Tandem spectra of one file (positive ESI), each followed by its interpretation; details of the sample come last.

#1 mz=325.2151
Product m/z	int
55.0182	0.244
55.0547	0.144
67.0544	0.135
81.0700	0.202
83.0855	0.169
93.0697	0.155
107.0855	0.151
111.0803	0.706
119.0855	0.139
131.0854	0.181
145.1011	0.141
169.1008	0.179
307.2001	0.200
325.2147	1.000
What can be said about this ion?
The ion is C22H29O2+. It comes off at 337 s.
Fragment ions: 325.2147 precursor | 169.1008 C13H13+ | 145.1011 C11H13+ | 131.0854 C10H11+ | 119.0855 C9H11+ | 111.0803 C7H11O+ | 107.0855 C8H11+ | 93.0697 C7H9+ | 83.0855 C6H11+ | 81.0700 C6H9+ | 67.0544 C5H7+ | 55.0547 C4H7+ | 55.0182 C3H3O+

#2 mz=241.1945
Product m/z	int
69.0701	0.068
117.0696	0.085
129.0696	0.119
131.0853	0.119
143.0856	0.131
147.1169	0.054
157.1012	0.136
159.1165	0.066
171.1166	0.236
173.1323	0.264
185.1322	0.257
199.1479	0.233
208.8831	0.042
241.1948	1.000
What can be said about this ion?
The ion is C18H25+. It comes off at 337 s.
Fragment ions: 241.1948 precursor | 199.1479 C15H19+ (C3H6 lost) | 185.1322 C14H17+ (C4H8 lost) | 173.1323 C13H17+ (C5H8 lost) | 171.1166 C13H15+ (C5H10 lost) | 159.1165 C12H15+ (C6H10 lost) | 157.1012 C12H13+ (C6H12 lost) | 147.1169 C11H15+ (C7H10 lost) | 143.0856 C11H11+ (C7H14 lost) | 131.0853 C10H11+ | 129.0696 C10H9+ | 117.0696 C9H9+ | 69.0701 C5H9+

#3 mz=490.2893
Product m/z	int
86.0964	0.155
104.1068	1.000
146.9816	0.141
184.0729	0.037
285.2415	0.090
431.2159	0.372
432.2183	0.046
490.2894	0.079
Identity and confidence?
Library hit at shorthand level: LPC 14:0 | C22H46NO7P | [M+Na]+. Branching and the place of the chain on the backbone are not determined. Class: lysophosphatidylcholine. It comes off at 338 s.
Fragment ions: 490.2894 precursor | 431.2159 C19H37NaO7P+ (C3H9N lost) | 285.2415 C17H33O3+ | 146.9816 C2H5NaO4P+ | 104.1068 C5H14NO+ | 86.0964 C5H12N+

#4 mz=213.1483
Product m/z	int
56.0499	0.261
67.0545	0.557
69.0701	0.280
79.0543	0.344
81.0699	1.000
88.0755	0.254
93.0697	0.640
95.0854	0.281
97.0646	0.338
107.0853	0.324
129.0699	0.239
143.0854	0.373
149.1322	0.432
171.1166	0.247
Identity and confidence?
The ion is C12H21O3+. It comes off at 338 s.
Fragment ions: 149.1322 C11H17+ (CH2O2 + H2O lost) | 143.0854 C11H11+ (CH10O3 lost) | 129.0699 C10H9+ (C2H12O3 lost) | 107.0853 C8H11+ | 97.0646 C6H9O+ | 95.0854 C7H11+ | 93.0697 C7H9+ | 81.0699 C6H9+ | 79.0543 C6H7+ | 69.0701 C5H9+ | 67.0545 C5H7+

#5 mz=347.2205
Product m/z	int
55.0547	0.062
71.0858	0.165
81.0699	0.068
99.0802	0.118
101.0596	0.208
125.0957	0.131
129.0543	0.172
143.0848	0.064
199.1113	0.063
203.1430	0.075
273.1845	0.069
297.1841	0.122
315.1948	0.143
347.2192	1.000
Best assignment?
The ion is C21H31O4+. It comes off at 340 s.
Fragment ions: 347.2192 precursor | 315.1948 C20H27O3+ (CH4O lost) | 297.1841 C20H25O2+ (CH6O2 lost) | 273.1845 C18H25O2+ (C3H6O2 lost) | 203.1430 C14H19O+ | 199.1113 C14H15O+ | 143.0848 C11H11+ | 129.0543 C6H9O3+ | 125.0957 C8H13O+ | 101.0596 C5H9O2+ | 99.0802 C6H11O+ | 81.0699 C6H9+ | 71.0858 C5H11+ | 55.0547 C4H7+

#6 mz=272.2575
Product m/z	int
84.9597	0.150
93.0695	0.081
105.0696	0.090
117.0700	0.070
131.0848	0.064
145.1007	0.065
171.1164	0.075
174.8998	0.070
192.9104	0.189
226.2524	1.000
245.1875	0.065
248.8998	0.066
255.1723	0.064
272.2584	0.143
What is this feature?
The ion is C16H34NO2+. Class: Carboxylic acids and derivatives. It comes off at 341 s.
Fragment ions: 272.2584 precursor | 226.2524 C15H32N+ (CH2O2 lost) | 105.0696 C8H9+ | 93.0695 C7H9+

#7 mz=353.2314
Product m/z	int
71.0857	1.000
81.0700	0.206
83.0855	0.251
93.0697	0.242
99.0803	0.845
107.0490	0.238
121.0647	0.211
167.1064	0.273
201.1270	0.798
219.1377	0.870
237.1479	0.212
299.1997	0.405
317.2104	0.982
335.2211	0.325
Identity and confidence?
Formula C20H32O5, ion [M+H]+. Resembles 15-keto Prostaglandin E1 (CCCCCC(=O)C=CC1C(O)CC(=O)C1CCCCCCC(=O)O) but not peak for peak; possibly an isomer. Belongs to Lipids and lipid-like molecules / Fatty Acyls. It comes off at 341 s.
Fragment ions: 335.2211 C20H31O4+ (H2O lost) | 317.2104 C20H29O3+ (2 H2O lost) | 299.1997 C20H27O2+ (3 H2O lost) | 219.1377 C14H19O2+ | 121.0647 C8H9O+ | 99.0803 C6H11O+ | 81.0700 C6H9+ | 71.0857 C5H11+

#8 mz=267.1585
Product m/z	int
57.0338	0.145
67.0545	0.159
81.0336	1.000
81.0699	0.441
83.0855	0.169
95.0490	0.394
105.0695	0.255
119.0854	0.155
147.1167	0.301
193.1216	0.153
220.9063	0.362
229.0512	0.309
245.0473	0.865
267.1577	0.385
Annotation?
The ion is C15H23O4+. It comes off at 342 s.
Possible structures for C15H24O5 [M+H-H2O]+ (probability): O=C(CCCCCCCc1ccco1)OCC(O)CO (in silico) 0.13 | CCC=CCC1C(=O)CCC1CC(=O)OCC(O)CO 0.06 | something else 0.81
Fragment ions: 267.1577 precursor | 193.1216 C12H17O2+ (C3H6O2 lost) | 147.1167 C11H15+ | 119.0854 C9H11+ | 105.0695 C8H9+ | 95.0490 C6H7O+ | 83.0855 C6H11+ | 81.0699 C6H9+ | 81.0336 C5H5O+ | 67.0545 C5H7+ | 57.0338 C3H5O+

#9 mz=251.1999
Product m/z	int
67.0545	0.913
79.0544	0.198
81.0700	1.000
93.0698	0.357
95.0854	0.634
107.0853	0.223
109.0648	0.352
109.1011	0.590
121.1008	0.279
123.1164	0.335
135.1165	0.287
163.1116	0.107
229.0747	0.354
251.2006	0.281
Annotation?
The ion is C16H27O2+. Class: Fatty Acyls. It comes off at 343 s.
Fragment ions: 251.2006 precursor | 163.1116 C11H15O+ (C5H12O lost) | 135.1165 C10H15+ | 123.1164 C9H15+ | 121.1008 C9H13+ | 109.1011 C8H13+ | 109.0648 C7H9O+ | 107.0853 C8H11+ | 95.0854 C7H11+ | 93.0698 C7H9+ | 81.0700 C6H9+ | 79.0544 C6H7+ | 67.0545 C5H7+

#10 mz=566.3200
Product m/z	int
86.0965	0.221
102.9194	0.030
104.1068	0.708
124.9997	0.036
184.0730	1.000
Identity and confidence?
The ion is C28H50NNaO7P+. Class: Glycerophospholipids. It comes off at 343 s.
Fragment ions: 104.1068 C5H14NO+ | 86.0965 C5H12N+

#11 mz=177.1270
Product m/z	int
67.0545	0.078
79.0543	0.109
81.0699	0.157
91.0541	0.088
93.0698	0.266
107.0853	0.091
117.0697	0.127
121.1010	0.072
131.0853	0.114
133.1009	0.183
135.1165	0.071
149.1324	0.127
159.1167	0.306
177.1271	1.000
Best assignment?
The ion is C12H17O+. Possibly formed in the source. It comes off at 344 s.
Fragment ions: 177.1271 precursor | 159.1167 C12H15+ (H2O lost) | 149.1324 C11H17+ (CO lost) | 135.1165 C10H15+ (C2H2O lost) | 133.1009 C10H13+ (C2H4O lost) | 131.0853 C10H11+ (C2H6O lost) | 121.1010 C9H13+ (C3H4O lost) | 117.0697 C9H9+ (C3H8O lost) | 107.0853 C8H11+ (C4H6O lost) | 93.0698 C7H9+ (C5H8O lost) | 91.0541 C7H7+ (C5H10O lost) | 81.0699 C6H9+ (C6H8O lost) | 79.0543 C6H7+ (C6H10O lost) | 67.0545 C5H7+

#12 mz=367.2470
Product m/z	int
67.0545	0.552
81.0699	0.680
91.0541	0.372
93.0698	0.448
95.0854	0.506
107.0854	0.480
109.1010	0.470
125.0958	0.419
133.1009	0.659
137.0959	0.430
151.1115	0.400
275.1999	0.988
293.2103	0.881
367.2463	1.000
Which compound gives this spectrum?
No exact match. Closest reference: FA 18:2;O3 ([M+H-H2O]+ 311.2217), shifted by +56.0262 (+C3H4O). Ion formula C21H35O5+. The link is tentative. It comes off at 345 s.
Fragment ions: 367.2463 precursor | 293.2103 C18H29O3+ (C3H6O2 lost) | 275.1999 C18H27O2+ (C3H8O3 lost) | 151.1115 C10H15O+ | 137.0959 C9H13O+ | 133.1009 C10H13+ | 125.0958 C8H13O+ | 109.1010 C8H13+ | 107.0854 C8H11+ | 95.0854 C7H11+ | 93.0698 C7H9+ | 91.0541 C7H7+ | 81.0699 C6H9+ | 67.0545 C5H7+

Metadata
Organism: Mus musculus
MS platform: Q Exactive
Preparation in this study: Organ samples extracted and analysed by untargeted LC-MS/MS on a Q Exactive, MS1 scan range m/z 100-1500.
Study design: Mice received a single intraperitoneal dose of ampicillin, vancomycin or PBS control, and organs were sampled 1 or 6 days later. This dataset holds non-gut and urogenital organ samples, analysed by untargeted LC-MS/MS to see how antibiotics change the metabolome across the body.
Sex: female
Material: heart
Study: ABX 3D Mouse Plates 22-28
Accession: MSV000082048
